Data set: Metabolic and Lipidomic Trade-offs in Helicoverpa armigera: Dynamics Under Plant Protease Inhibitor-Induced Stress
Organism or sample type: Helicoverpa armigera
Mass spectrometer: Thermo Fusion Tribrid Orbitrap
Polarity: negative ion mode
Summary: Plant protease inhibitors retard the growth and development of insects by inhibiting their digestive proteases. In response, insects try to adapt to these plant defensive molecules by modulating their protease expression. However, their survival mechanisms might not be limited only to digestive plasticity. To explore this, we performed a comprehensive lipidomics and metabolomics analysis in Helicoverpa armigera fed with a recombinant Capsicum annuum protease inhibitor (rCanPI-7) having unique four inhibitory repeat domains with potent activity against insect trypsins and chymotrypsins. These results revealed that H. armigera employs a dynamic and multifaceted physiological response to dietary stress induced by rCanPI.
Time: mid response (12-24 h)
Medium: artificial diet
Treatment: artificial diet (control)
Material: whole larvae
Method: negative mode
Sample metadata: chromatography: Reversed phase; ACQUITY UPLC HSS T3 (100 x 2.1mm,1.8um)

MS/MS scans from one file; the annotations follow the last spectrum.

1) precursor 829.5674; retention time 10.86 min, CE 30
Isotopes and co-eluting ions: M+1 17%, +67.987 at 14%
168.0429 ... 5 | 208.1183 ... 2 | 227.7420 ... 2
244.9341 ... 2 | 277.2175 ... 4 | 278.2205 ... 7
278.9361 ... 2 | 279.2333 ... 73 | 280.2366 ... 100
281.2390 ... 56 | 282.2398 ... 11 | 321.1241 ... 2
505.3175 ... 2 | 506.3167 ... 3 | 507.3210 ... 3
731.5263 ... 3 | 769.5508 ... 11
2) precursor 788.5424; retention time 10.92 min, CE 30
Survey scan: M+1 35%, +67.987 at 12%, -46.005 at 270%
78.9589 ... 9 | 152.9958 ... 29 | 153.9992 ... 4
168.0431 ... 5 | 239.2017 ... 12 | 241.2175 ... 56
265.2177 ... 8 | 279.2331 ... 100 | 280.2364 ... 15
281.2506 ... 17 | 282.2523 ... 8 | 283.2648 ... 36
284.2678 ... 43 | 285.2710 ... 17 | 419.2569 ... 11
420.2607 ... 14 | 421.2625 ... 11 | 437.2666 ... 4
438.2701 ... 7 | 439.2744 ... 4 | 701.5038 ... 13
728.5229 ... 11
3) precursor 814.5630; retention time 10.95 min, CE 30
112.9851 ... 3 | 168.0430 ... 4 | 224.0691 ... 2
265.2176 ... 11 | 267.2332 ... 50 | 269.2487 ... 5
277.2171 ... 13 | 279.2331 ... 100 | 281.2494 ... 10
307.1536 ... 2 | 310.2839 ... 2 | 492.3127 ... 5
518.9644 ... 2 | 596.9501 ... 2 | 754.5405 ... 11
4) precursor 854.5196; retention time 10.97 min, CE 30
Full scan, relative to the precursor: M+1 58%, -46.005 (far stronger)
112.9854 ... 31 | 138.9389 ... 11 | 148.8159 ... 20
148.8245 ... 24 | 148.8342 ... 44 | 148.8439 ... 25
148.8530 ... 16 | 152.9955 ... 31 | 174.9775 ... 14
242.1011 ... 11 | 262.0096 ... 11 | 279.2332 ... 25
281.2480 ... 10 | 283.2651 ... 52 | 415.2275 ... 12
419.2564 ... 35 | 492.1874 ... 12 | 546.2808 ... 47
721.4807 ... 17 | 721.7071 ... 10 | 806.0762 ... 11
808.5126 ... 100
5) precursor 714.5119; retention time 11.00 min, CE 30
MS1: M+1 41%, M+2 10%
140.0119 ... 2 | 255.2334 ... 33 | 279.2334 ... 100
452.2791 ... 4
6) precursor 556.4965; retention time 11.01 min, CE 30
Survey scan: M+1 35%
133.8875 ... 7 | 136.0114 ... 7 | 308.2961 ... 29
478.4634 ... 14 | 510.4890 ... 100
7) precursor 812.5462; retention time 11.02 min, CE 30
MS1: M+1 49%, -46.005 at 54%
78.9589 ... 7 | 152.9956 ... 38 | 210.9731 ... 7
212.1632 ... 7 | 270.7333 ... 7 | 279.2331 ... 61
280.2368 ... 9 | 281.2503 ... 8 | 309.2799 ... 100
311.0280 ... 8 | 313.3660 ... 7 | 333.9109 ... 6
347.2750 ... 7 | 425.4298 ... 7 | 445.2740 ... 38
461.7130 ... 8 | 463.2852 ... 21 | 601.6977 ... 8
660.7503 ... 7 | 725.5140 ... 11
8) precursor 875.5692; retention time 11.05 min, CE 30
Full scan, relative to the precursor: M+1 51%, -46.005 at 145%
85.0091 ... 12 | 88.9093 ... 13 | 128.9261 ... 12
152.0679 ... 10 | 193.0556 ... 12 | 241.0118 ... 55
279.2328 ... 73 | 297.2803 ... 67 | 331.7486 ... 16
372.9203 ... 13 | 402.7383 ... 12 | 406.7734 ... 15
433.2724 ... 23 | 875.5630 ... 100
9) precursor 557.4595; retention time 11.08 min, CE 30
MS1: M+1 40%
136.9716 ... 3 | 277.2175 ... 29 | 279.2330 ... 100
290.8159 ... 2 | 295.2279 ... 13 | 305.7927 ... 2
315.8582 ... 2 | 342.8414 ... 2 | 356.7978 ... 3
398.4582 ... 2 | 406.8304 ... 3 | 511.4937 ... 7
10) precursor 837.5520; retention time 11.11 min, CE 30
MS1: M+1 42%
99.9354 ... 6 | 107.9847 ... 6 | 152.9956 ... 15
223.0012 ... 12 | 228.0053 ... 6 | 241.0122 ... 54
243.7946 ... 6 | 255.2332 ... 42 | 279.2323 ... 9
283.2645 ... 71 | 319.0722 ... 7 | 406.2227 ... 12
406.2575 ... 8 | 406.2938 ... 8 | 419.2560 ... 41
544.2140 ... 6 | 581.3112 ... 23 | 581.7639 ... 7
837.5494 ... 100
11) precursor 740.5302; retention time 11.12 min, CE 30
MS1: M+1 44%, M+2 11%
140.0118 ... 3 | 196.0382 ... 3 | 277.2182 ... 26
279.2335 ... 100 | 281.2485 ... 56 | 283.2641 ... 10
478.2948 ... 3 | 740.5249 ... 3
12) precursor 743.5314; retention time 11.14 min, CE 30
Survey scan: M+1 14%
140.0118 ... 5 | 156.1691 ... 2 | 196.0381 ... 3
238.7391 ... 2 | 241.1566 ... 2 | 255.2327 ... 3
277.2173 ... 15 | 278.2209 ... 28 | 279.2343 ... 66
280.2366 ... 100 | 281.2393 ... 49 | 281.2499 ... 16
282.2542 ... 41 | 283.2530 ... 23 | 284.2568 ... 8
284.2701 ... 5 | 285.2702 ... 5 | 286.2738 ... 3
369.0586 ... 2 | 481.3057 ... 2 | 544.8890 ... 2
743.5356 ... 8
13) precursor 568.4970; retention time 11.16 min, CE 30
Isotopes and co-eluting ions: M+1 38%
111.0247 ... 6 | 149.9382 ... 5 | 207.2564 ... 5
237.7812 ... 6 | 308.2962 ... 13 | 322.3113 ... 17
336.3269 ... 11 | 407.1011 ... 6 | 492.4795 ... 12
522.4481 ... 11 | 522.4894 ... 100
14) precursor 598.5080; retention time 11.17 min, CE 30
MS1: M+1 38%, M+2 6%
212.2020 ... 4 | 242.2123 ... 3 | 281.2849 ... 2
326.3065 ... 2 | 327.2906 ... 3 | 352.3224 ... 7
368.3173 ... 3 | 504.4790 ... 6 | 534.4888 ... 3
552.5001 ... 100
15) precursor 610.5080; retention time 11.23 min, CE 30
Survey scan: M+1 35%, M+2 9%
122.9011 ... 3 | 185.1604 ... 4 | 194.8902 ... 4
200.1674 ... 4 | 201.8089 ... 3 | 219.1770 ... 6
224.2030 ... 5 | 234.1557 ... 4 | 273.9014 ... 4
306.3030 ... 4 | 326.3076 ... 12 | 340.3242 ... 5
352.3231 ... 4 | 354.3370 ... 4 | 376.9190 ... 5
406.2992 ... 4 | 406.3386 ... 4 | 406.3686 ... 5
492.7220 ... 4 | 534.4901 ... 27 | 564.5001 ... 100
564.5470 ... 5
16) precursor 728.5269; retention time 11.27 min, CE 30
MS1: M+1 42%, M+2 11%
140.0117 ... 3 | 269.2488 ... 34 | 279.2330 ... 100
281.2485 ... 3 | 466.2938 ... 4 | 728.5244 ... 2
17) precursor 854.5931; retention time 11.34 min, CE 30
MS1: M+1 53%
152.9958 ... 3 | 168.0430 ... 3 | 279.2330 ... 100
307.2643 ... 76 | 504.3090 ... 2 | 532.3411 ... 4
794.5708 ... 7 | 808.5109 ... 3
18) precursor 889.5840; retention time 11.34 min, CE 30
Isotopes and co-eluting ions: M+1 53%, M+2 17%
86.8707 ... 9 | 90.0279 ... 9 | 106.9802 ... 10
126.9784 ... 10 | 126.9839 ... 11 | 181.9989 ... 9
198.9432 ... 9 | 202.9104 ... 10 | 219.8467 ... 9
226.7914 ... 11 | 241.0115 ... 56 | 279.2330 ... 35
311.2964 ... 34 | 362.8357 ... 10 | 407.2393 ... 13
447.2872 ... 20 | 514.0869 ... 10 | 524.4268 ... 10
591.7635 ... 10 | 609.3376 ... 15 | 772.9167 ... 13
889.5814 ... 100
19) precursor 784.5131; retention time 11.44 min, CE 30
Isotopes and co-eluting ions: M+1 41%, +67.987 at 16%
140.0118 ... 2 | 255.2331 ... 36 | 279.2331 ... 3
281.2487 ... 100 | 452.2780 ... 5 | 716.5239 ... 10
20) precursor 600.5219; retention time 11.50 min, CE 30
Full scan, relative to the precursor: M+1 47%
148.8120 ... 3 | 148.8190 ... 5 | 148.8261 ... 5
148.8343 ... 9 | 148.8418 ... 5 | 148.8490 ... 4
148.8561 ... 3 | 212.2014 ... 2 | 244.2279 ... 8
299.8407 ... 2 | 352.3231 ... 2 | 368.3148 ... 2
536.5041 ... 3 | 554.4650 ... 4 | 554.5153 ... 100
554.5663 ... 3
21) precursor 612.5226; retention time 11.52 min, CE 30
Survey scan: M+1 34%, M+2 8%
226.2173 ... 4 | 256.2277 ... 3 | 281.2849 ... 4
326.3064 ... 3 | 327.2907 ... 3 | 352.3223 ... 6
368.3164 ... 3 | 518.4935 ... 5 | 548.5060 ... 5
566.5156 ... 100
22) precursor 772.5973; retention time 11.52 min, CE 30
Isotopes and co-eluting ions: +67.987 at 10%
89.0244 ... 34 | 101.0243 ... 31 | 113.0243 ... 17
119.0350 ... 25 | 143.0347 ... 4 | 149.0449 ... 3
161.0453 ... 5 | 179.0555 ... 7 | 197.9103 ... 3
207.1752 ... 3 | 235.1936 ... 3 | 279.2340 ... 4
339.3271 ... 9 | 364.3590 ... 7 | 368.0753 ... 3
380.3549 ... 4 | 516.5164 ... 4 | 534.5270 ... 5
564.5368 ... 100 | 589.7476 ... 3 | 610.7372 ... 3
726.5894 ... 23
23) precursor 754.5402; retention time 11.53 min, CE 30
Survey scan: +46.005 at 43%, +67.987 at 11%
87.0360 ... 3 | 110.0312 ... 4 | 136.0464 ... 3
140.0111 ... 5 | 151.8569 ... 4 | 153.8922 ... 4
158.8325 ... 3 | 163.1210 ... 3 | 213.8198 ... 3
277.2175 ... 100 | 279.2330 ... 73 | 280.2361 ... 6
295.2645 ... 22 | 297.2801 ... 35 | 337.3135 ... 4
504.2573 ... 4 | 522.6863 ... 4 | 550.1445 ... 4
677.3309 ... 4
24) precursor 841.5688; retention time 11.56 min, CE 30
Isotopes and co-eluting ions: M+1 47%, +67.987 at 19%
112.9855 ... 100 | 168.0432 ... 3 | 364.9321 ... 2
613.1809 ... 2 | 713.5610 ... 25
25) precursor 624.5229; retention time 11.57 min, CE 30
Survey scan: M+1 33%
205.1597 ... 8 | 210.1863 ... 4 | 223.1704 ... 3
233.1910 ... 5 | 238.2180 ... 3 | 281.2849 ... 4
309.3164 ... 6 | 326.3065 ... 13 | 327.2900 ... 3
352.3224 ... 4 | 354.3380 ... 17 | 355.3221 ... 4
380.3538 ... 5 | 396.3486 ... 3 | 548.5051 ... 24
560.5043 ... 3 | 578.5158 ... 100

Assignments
1 (829.5674): Unassigned.
2 (788.5424): PC 15:0_18:2, C41H78NO8P, [M+HCOO]-; phosphatidylcholine by its class-specific fragments. Chain lengths come from the fragments; sn-positions and double-bond positions are open.
Peaks: 728.5229 C40H75NO8P- loss of C2H4O2; 437.2666 C21H42O7P-; 421.2625 C27H35NO3-•; 283.2648 C18H35O2-; 279.2331 C18H31O2-; 265.2177 C17H29O2-; 241.2175 C15H29O2-; 239.2017 C15H27O2-; 168.0431 C4H11NO4P-; 152.9958 C3H6O5P-; 78.9589 O3P-
3 (814.5630): PC 17:1_18:2, C43H80NO8P, [M+HCOO]-; phosphatidylcholine by its class-specific fragments. Chain lengths come from the fragments; sn-positions and double-bond positions are open.
Peaks: 754.5405 C42H77NO8P- loss of C2H4O2; 281.2494 C18H33O2-; 279.2331 C18H31O2-; 277.2171 C18H29O2-; 269.2487 C17H33O2-; 267.2332 C17H31O2-; 265.2176 C17H29O2-; 168.0430 C4H11NO4P-
4 (854.5196): The ion is C43H78NNaO12P-. Likely class: Glycerophospholipids. This ion alone may not settle the call.
Peaks: 808.5126 C42H76NNaO10P- loss of CH2O2; 283.2651 C18H35O2-; 281.2480 C18H33O2-; 279.2332 C18H31O2-; 262.0096 C6H10NNaO7P-; 242.1011 C9H17NNaO5-; 174.9775 C3H5NaO5P-; 112.9854 C2H2NaO4-
5 (714.5119): Level 3: PE 16:0_18:2 | C39H74NO8P | [M-H]-.
Peaks: 279.2334 C18H31O2-; 255.2334 C16H31O2-
6 (556.4965): The ion is C33H66NO5-. Likely class: Sphingolipids.
Peaks: 510.4890 C32H64NO3- loss of CH2O2; 478.4634 C31H60NO2- loss of C2H6O3; 308.2961 C20H38NO-
7 (812.5462): PS 18:2_20:1, C44H80NO10P, [M-H]-; phosphatidylserine by its class-specific fragments.
Peaks: 725.5140 C41H74O8P- loss of C3H5NO2; 463.2852 C23H44O7P-; 347.2750 C26H35-; 309.2799 C20H37O2-; 281.2503 C18H33O2-; 279.2331 C18H31O2-; 152.9956 C3H6O5P-; 78.9589 O3P-
8 (875.5692): PI 18:2_19:0, C46H85O13P, [M-H]-; phosphatidylinositol by its class-specific fragments. Double-bond positions are not determined.
Peaks: 875.5630 C46H84O13P- (precursor); 433.2724 C22H42O6P-; 297.2803 C19H37O2-; 279.2328 C18H31O2-; 241.0118 C6H10O8P-
9 (557.4595): The ion is C36H61O4-. Likely class: Fatty Acyls.
Peaks: 295.2279 C18H31O3-; 279.2330 C18H31O2-; 277.2175 C18H29O2-
10 (837.5520): Fragments are those of a phosphatidylinositol. Mass fits PI 16:0_18:0, C43H83O13P, as [M-H]-.
Peaks: 837.5494 C43H82O13P- (precursor); 581.3112 C27H50O11P-; 419.2560 C21H40O6P-; 283.2645 C18H35O2-; 279.2323 C18H31O2-; 255.2332 C16H31O2-; 241.0122 C6H10O8P-; 223.0012 C6H8O7P-; 152.9956 C3H6O5P-
11 (740.5302): C41H75NO8P-; most likely C41H76NO8P as [M-H]-. No structure assigned. Likely class: Glycerophospholipids. (p = 0.98).
Peaks: 740.5249 C41H75NO8P- (precursor); 283.2641 C18H35O2-; 281.2485 C18H33O2-; 279.2335 C18H31O2-; 277.2182 C18H29O2-
12 (743.5314): No confident match or formula.
13 (568.4970): The ion is C34H66NO5-. Likely class: Sphingolipids. (p = 0.99).
Peaks: 522.4894 C33H64NO3- loss of CH2O2; 492.4795 C32H62NO2- loss of C2H4O3; 336.3269 C22H42NO-; 322.3113 C21H40NO-; 308.2962 C20H38NO-
14 (598.5080): The ion is C35H68NO6-. (p = 0.98).
Peaks: 552.5001 C34H66NO4- loss of CH2O2; 504.4790 C33H62NO2- loss of C2H6O4; 352.3224 C22H42NO2-; 212.2020 C13H26NO-
15 (610.5080): The ion is C36H68NO6-. (p = 0.91).
Peaks: 564.5001 C35H66NO4- loss of CH2O2; 534.4901 C34H64NO3- loss of C2H4O3; 406.3686 C26H48NO2-; 352.3231 C22H42NO2-; 326.3076 C20H40NO2-; 224.2030 C14H26NO-
16 (728.5269): Level 3: PE 17:0_18:2 | C40H76NO8P | [M-H]-.
Peaks: 728.5244 C40H75NO8P- (precursor); 279.2330 C18H31O2-; 269.2488 C17H33O2-
17 (854.5931): PC 18:2_20:2, C46H84NO8P, [M+HCOO]-; phosphatidylcholine by its class-specific fragments.
Peaks: 794.5708 C45H81NO8P- loss of C2H4O2; 532.3411 C27H51NO7P-; 307.2643 C20H35O2-; 279.2330 C18H31O2-
18 (889.5840): Head-group and chain ions give phosphatidylinositol: PI 18:2_20:0, C47H87O13P, [M-H]-.
Peaks: 889.5814 C47H86O13P- (precursor); 609.3376 C29H54O11P-; 447.2872 C23H44O6P-; 407.2393 C30H31O-; 311.2964 C20H39O2-; 279.2330 C18H31O2-; 241.0115 C6H10O8P-
19 (784.5131): Lipid PE 34:1 (C39H76NO8P, [M-H+HCOONa]-); chains and positions are not fixed. This ion alone may not settle the call. (p = 0.90).
Peaks: 281.2487 C18H33O2-; 255.2331 C16H31O2-
20 (600.5219): The ion is C35H70NO6-. This ion alone may not settle the call. (p = 0.96).
Peaks: 554.5153 C34H68NO4- loss of CH2O2; 244.2279 C14H30NO2-
21 (612.5226): The ion is C36H70NO6-. Likely class: Organooxygen compounds. (p = 0.99).
Peaks: 566.5156 C35H68NO4- loss of CH2O2; 548.5060 C35H66NO3- loss of CH2O2 + H2O; 518.4935 C34H64NO2- loss of C2H6O4; 352.3223 C22H42NO2-
22 (772.5973): The ion is C43H82NO10-. Likely class: Sphingolipids.
Peaks: 726.5894 C42H80NO8- loss of CH2O2; 564.5368 C36H70NO3-; 534.5270 C35H68NO2-; 516.5164 C35H66NO-; 364.3590 C24H46NO-; 339.3271 C22H43O2-; 179.0555 C6H11O6-; 161.0453 C6H9O5-; 143.0347 C6H7O4-; 119.0350 C4H7O4-; 113.0243 C5H5O3-; 101.0243 C4H5O3-; 89.0244 C3H5O3-
23 (754.5402): Level 3: PE 37:3 | C42H78NO8P | [M-H]-. Only the total of carbons and double bonds is known.
Peaks: 297.2801 C19H37O2-; 295.2645 C19H35O2-; 279.2330 C18H31O2-; 277.2175 C18H29O2-; 140.0111 C2H7NO4P-
24 (841.5688): The ion is C43H83N2NaO10P-. This ion alone may not settle the call. (p = 0.95).
Peaks: 112.9855 C2H2NaO4-
25 (624.5229): The ion is C37H70NO6-. Likely class: Fatty Acyls. (p = 0.94).
Peaks: 578.5158 C36H68NO4- loss of CH2O2; 548.5051 C35H66NO3- loss of C2H4O3; 380.3538 C24H46NO2-; 355.3221 C22H43O3-; 354.3380 C22H44NO2-; 352.3224 C22H42NO2-; 326.3065 C20H40NO2-; 309.3164 C21H41O-; 281.2849 C19H37O-; 233.1910 C16H25O-; 205.1597 C14H21O-
